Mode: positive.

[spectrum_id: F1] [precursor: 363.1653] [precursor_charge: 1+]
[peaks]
81.0701 89 [C6H9+];
87.0442 1000 [C4H7O2+];
105.0547 200 [C4H9O3+];
107.0858 45 [C8H11+];
119.0856 46 [C9H11+];
155.0704 442 [C8H11O3+];
156.1023 90;
157.1010 47 [C12H13+];
171.1169 46 [C13H15+];
173.0814 235 [C8H13O4+];
191.0916 142 [C8H15O5+];
233.1337 52;
259.1160 46;
271.1696 44;
299.1646 91;
317.1753 52;
327.1597 66;
345.1726 126
Call: Ion C16H27O9+, likely [M+H]+ of C16H26O9; structure open. Class: Carboxylic acids and derivatives. It comes off at 6.3 min.
Candidates for C16H26O9 [M+H]+, with the chance of each: CC(O)CC(=O)OC(C)CC(=O)OC(C)CC(=O)OC(C)CC(=O)O: 50%; not listed: 50%

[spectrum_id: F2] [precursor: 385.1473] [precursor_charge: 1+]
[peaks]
105.0700 18 [C8H9+];
107.0855 23 [C8H11+];
117.0911 44 [C6H13O2+];
118.0943 20;
119.0857 18 [C9H11+];
127.0367 22 [C4H8NaO3+];
135.0804 18 [C9H11O+];
195.0630 235 [C8H12NaO4+];
213.0735 337 [C8H14NaO5+];
281.0998 294 [C12H18NaO6+];
299.1102 260 [C12H20NaO7+];
304.1622 23;
322.1725 18;
332.1568 31;
350.1676 47;
368.1780 27;
368.2726 19;
385.1471 1000 [precursor]
Call: Ion C16H26NaO9+, likely [M+Na]+ of C16H26O9; structure open. It comes off at 6.3 min.
Candidates for C16H26O9 [M+Na]+, with the chance of each: CC(O)CC(=O)OC(C)CC(=O)OC(C)CC(=O)OC(C)CC(=O)O: 46%; CCC(O)C(=O)OC(CC)C(=O)OC(CC)C(=O)OC(CC)C(=O)O: 4%; not listed: 50%

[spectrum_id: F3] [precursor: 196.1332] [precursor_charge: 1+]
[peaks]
150.0913 103 [C9H12NO+];
164.1070 35;
178.1227 1000 [C11H16NO+];
196.1332 787 [precursor]
Call: The ion is C11H18NO2+. It comes off at 6.3 min.

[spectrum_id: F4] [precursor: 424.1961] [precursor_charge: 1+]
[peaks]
99.0441 1000 [C5H7O2+];
115.0755 278 [C6H11O2+];
283.1332 214 [C18H19O3+];
297.1489 260 [C19H21O3+];
315.1594 280 [C19H23O4+];
325.1436 289 [C20H21O4+];
325.1803 232;
329.1384 225 [C19H21O5+];
343.1540 559 [C20H23O5+];
343.1913 338;
353.1757 202;
361.1647 483 [C20H25O6+];
371.1485 429 [C21H23O6+];
371.1864 365;
389.1594 953 [C21H25O7+];
389.1984 422;
407.1681 757;
424.1924 237 [precursor]
Call: Ion C21H30NO8+, likely [M+NH4]+ of C21H26O8; structure open. It comes off at 6.4 min.

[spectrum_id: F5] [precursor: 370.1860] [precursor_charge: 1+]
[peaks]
229.1227 219 [C15H17O2+];
243.1385 260 [C16H19O2+];
247.1333 214 [C15H19O3+];
261.1488 240 [C16H21O3+];
271.1333 263 [C17H19O3+];
271.1693 208;
275.1281 248 [C16H19O4+];
289.1439 557 [C17H21O4+];
289.1797 209;
293.1388 205 [C16H21O5+];
299.1646 258;
307.1543 549 [C17H23O5+];
317.1384 486 [C18H21O5+];
317.1752 496;
335.1490 1000 [C18H23O6+];
335.1861 487;
353.1596 666 [C18H25O7+];
353.1963 220
Call: Ion C18H28NO7+, likely [M+NH4]+ of C18H24O7; structure open. It comes off at 6.4 min.

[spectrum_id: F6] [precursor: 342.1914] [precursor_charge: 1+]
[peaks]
161.0961 118 [C11H13O+];
165.0912 134 [C10H13O2+];
181.1224 112 [C11H17O2+];
211.0960 156 [C11H15O4+];
215.1432 182 [C15H19O+];
219.1382 117 [C14H19O2+];
233.1539 230 [C15H21O2+];
243.1382 346 [C16H19O2+];
247.1332 151 [C15H19O3+];
261.1488 813 [C16H21O3+];
271.1333 189 [C17H19O3+];
279.1595 512 [C16H23O4+];
289.1440 722 [C17H21O4+];
307.1181 181;
307.1543 981 [C17H23O5+];
307.1897 119;
325.1283 184;
325.1642 1000 [C17H25O6+]
Call: Ion C17H28NO6+, likely [M+NH4]+ of C17H24O6; structure open. It comes off at 6.4 min.

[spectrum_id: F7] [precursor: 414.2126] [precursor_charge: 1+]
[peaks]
99.0442 519 [C5H7O2+];
109.0650 406 [C7H9O+];
125.0598 505 [C7H9O2+];
133.1013 365 [C10H13+];
145.1013 370 [C11H13+];
173.0963 382 [C12H13O+];
187.1120 597 [C13H15O+];
205.1225 771 [C13H17O2+];
215.1071 718 [C14H15O2+];
233.1174 721 [C14H17O3+];
234.1254 540 [C14H18O3+•];
287.1645 408 [C18H23O3+];
315.1595 452 [C19H23O4+];
333.1700 679 [C19H25O5+];
361.0305 437;
361.1650 803 [C20H25O6+];
379.0407 854;
379.1757 1000 [C20H27O7+]
Call: Ion C20H32NO8+, likely [M+NH4]+ of C20H28O8; structure open. It comes off at 6.4 min.

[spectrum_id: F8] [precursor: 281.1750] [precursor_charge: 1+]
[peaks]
107.0856 302 [C8H11+];
119.0856 310 [C9H11+];
121.1013 296 [C9H13+];
133.1013 422 [C10H13+];
149.0963 398 [C10H13O+];
159.1170 319 [C12H15+];
161.0963 392 [C11H13O+];
166.0946 336;
175.1119 323 [C12H15O+];
179.1068 793 [C11H15O2+];
184.1052 286;
217.1241 312;
217.1589 1000 [C15H21O+];
235.1329 409 [C14H19O3+];
235.1694 563 [C15H23O2+];
245.1540 717 [C16H21O2+];
263.1286 338;
263.1644 607 [C16H23O3+]
Call: The ion is C16H25O4+. It comes off at 6.4 min.

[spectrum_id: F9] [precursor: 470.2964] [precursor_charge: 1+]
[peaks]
81.0701 245 [C6H9+];
83.0858 55 [C6H11+];
87.0442 226 [C4H7O2+];
89.0598 1000 [C4H9O2+];
99.0442 712 [C5H7O2+];
99.0805 396 [C6H11O+];
133.0860 591 [C6H13O3+];
143.1068 84 [C8H15O2+];
177.1124 141 [C8H17O4+];
187.1330 135 [C10H19O3+];
259.1543 397;
303.1809 207;
347.2078 168;
371.1863 56;
417.1962 75;
435.1638 76;
435.2060 59;
453.2695 123 [C21H41O10+]
Call: Ion C21H44NO10+, likely [M+NH4]+ of C21H40O10; structure open. It comes off at 6.4 min.

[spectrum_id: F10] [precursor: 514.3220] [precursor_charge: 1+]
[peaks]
81.0701 74 [C6H9+];
87.0442 44 [C4H7O2+];
89.0598 150 [C4H9O2+];
99.0442 1000 [C5H7O2+];
99.0805 126 [C6H11O+];
117.0548 52 [C5H9O3+];
133.0860 118 [C6H13O3+];
143.1068 109 [C8H15O2+];
497.2968 71 [C23H45O11+]
Call: Ion C23H48NO11+, likely [M+NH4]+ of C23H44O11; structure open. It comes off at 6.4 min.

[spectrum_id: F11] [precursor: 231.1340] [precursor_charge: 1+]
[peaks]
81.0701 80 [C6H9+];
82.0415 161;
83.0493 140 [C5H7O+];
110.0363 245 [C6H6O2+•];
111.0441 278 [C6H7O2+];
121.0649 109 [C8H9O+];
121.1012 1000 [C9H13+];
123.1168 254 [C9H15+];
127.0390 78 [C6H7O3+];
128.0468 1000;
129.0546 106 [C6H9O3+];
139.1118 77 [C9H15O+];
149.0962 508;
165.0911 146;
166.0990 167;
167.1067 825;
183.1017 118;
214.1075 369 [C10H16NO4+]
Call: Ion C10H19N2O4+, likely [M+NH4]+ of C10H15NO4; structure open. It comes off at 6.5 min.

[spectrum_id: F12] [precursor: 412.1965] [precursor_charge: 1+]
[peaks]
257.1540 210 [C17H21O2+];
271.1332 214 [C17H19O3+];
285.1488 329 [C18H21O3+];
289.1441 178 [C17H21O4+];
299.1281 203 [C18H19O4+];
303.1594 352 [C18H23O4+];
313.1439 329 [C19H21O4+];
313.1802 199;
317.1386 290 [C18H21O5+];
331.1542 670 [C19H23O5+];
331.1910 261;
335.1492 196 [C18H23O6+];
349.1648 499 [C19H25O6+];
359.1487 513 [C20H23O6+];
359.1865 353;
377.1596 1000 [C20H25O7+];
377.1982 305;
395.1694 631 [C20H27O8+]
Call: Ion C20H30NO8+, likely [M+NH4]+ of C20H26O8; structure open. It comes off at 6.5 min.

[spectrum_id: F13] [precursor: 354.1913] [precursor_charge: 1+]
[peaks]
85.0650 225 [C5H9O+];
101.0599 339 [C5H9O2+];
227.1432 143 [C16H19O+];
231.1382 177 [C15H19O2+];
245.1539 232 [C16H21O2+];
255.1390 190 [C17H19O2+];
259.1333 141 [C16H19O3+];
273.1497 464 [C17H21O3+];
291.1240 259;
291.1604 553 [C17H23O4+];
301.1448 373;
301.1809 150;
319.1188 139;
319.1554 1000 [C18H23O5+];
319.1912 183;
337.1287 200;
337.1660 927 [C18H25O6+];
354.1940 219 [precursor]
Call: Ion C18H28NO6+, likely [M+NH4]+ of C18H24O6; structure open. It comes off at 6.5 min.

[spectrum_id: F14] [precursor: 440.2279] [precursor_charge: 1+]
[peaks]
99.0442 815 [C5H7O2+];
313.1436 279 [C19H21O4+];
313.1802 270 [C20H25O3+];
327.1594 328 [C20H23O4+];
341.1753 585 [C21H25O4+];
345.1333 283 [C19H21O6+];
345.1704 368 [C20H25O5+];
359.1483 431 [C20H23O6+];
359.1864 636 [C21H27O5+];
369.1698 382 [C22H25O5+];
377.1592 440 [C20H25O7+];
377.1977 310;
387.1419 284;
387.1805 851 [C22H27O6+];
405.1530 735;
405.1917 1000 [C22H29O7+];
423.1631 457;
423.2039 490
Call: Ion C22H34NO8+, likely [M+NH4]+ of C22H30O8; structure open. It comes off at 6.5 min.

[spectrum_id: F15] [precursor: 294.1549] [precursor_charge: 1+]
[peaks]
83.0857 78 [C6H11+];
97.1013 376 [C7H13+];
107.0856 174 [C8H11+];
111.0441 272 [C6H7O2+];
115.0755 202 [C6H11O2+];
117.0547 1000 [C5H9O3+];
125.0962 625 [C8H13O+];
129.0547 112 [C6H9O3+];
135.0804 159 [C9H11O+];
143.0704 200 [C7H11O3+];
153.0911 138 [C9H13O2+];
161.0810 189 [C7H13O4+];
171.1019 105 [C9H15O3+];
189.1123 211 [C9H17O4+];
203.1278 581 [C10H19O4+];
227.1279 238;
259.1544 794;
276.2165 87
Call: Ion C12H24NO7+, likely [M+NH4]+ of C12H20O7; structure open. It comes off at 6.5 min.

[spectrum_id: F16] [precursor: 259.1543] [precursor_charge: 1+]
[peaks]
79.0545 101 [C6H7+];
81.0701 101 [C6H9+];
83.0857 162 [C6H11+];
93.0700 101 [C7H9+];
97.1013 707 [C7H13+];
107.0856 308 [C8H11+];
111.0805 128 [C7H11O+];
113.0598 174 [C6H9O2+];
114.0631 121;
125.0962 1000 [C8H13O+];
135.0805 199 [C9H11O+];
153.0911 194 [C9H13O2+];
171.1018 197 [C9H15O3+];
189.1123 365 [C9H17O4+];
203.1278 376 [C10H19O4+];
224.1366 170;
242.1471 159;
259.1544 384 [precursor]
Call: The ion is C13H23O5+. It comes off at 6.5 min.

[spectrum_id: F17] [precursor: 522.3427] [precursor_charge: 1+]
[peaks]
81.0701 30 [C6H9+];
93.0700 51 [C7H9+];
107.0857 23;
109.0649 30 [C7H9O+];
110.0966 695 [C7H12N+];
135.0806 22;
430.3322 39 [C27H44NO3+];
448.3424 88 [C27H46NO4+];
486.3217 120 [C29H44NO5+];
504.3327 447 [C29H46NO6+];
522.3433 1000 [precursor]
Call: The ion is C29H48NO7+. It comes off at 6.6 min.

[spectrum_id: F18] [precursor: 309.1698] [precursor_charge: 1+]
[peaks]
93.0700 239 [C7H9+];
95.0492 448 [C6H7O+];
101.0598 457 [C5H9O2+];
107.0856 247 [C8H11+];
119.0857 241 [C9H11+];
123.0805 323 [C8H11O+];
133.1013 216 [C10H13+];
135.0805 575 [C9H11O+];
145.1014 337 [C11H13+];
159.1170 221 [C12H15+];
161.0963 325 [C11H13O+];
171.1169 221 [C13H15+];
185.1326 285 [C14H17+];
227.1433 252 [C16H19O+];
245.1535 374 [C16H21O2+];
273.1487 523 [C17H21O3+];
291.1590 448 [C17H23O4+];
309.1694 1000 [precursor]
Call: Ion C17H25O5+, likely [M+H]+ of C17H24O5; structure open. It comes off at 6.6 min.

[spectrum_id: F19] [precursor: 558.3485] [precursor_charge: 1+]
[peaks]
81.0701 67 [C6H9+];
87.0442 55 [C4H7O2+];
89.0598 289 [C4H9O2+];
99.0441 1000 [C5H7O2+];
99.0805 178 [C6H11O+];
117.0547 73 [C5H9O3+];
133.0860 128 [C6H13O3+];
143.1068 34;
161.0810 41 [C7H13O4+];
177.1124 52 [C8H17O4+];
187.1330 58 [C10H19O3+];
347.2067 50;
541.3218 68 [C25H49O12+]
Call: Ion C25H52NO12+, likely [M+NH4]+ of C25H48O12; structure open. It comes off at 6.6 min.

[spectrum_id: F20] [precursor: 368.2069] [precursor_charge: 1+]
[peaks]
231.1379 147 [C15H19O2+];
241.1590 147 [C17H21O+];
245.1539 177 [C16H21O2+];
259.1333 193 [C16H19O3+];
259.1692 193 [C17H23O2+];
269.1539 273 [C18H21O2+];
273.1486 172 [C17H21O3+];
287.1284 181 [C17H19O4+];
287.1644 513 [C18H23O3+];
305.1386 353 [C17H21O5+];
305.1751 428 [C18H25O4+];
315.1227 179;
315.1593 576 [C19H23O4+];
333.1329 454;
333.1700 1000 [C19H25O5+];
351.1435 493;
351.1810 807 [C19H27O6+];
368.2098 197 [precursor]
Call: Ion C19H30NO6+, likely [M+NH4]+ of C19H26O6; structure open. It comes off at 6.6 min.

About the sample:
Source given for the study: environmental samples
Mass spectrometer: Q Exactive
Study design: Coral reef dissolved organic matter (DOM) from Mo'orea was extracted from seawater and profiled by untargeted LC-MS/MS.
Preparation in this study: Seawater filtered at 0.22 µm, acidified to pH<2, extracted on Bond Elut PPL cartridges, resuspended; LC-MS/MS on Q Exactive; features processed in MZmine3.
Setting: coral reef, Mo'orea
Method: Q Exactive LC-MS/MS, PPL extract
Material: seawater DOM (PPL extract)
Project: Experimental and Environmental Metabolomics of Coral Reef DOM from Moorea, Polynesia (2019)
